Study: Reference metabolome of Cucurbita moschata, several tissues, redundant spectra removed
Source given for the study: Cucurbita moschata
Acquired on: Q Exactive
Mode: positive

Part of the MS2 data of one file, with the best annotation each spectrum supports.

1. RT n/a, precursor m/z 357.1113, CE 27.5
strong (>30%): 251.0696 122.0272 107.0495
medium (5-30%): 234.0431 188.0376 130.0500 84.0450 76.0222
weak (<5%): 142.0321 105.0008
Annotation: C15H21N2O6S+; most likely C15H20N2O6S as [M+H]+. No structure assigned.
Assigned peaks: m/z 251.0696 C8H15N2O5S+ (C7H6O lost); m/z 234.0431 C8H12NO5S+ (C7H9NO lost); m/z 188.0376 C7H10NO3S+ (C8H11NO3 lost); m/z 142.0321 C6H8NOS+; m/z 130.0500 C5H8NO3+; m/z 122.0272 C3H8NO2S+; m/z 107.0495 C7H7O+; m/z 105.0008 C3H5O2S+; m/z 84.0450 C4H6NO+; m/z 76.0222 C2H6NS+

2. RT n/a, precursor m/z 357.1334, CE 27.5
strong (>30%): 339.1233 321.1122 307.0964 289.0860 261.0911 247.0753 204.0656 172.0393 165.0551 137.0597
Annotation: Ion formula C20H21O6+; adduct and structure open.
Assigned peaks: m/z 339.1233 C20H19O5+ (H2O lost); m/z 321.1122 C20H17O4+ (2 H2O lost); m/z 307.0964 C19H15O4+ (CH6O2 lost); m/z 289.0860 C19H13O3+ (CH8O3 lost); m/z 261.0911 C18H13O2+ (C2H8O4 lost); m/z 247.0753 C17H11O2+ (C3H10O4 lost); m/z 165.0551 C9H9O3+ (C11H12O3 lost); m/z 137.0597 C8H9O2+

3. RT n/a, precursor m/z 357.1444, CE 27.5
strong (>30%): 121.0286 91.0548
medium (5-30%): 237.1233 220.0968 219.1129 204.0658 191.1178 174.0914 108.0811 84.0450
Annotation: C19H21N2O5+; most likely C19H20N2O5 as [M+H]+. No structure assigned. Likely class: Carboxylic acids and derivatives.
Possible structures for C19H20N2O5 [M+H]+ (probability): O=C(CCC(NC(=O)c1ccc(O)cc1)C(=O)O)NCc1ccccc1 (in silico): 18%; O=C(CCC(NC(=O)c1ccccc1O)C(=O)O)NCc1ccccc1 (in silico): 3%; other: 79%
Assigned peaks: m/z 237.1233 C12H17N2O3+ (C7H4O2 lost); m/z 220.0968 C12H14NO3+ (C7H7NO2 lost); m/z 219.1129 C12H15N2O2+ (C7H6O3 lost); m/z 204.0658 C11H10NO3+ (C8H11NO2 lost); m/z 191.1178 C11H15N2O+ (C8H6O4 lost); m/z 174.0914 C11H12NO+ (C8H9NO4 lost); m/z 121.0286 C7H5O2+; m/z 108.0811 C7H10N+; m/z 91.0548 C7H7+; m/z 84.0450 C4H6NO+
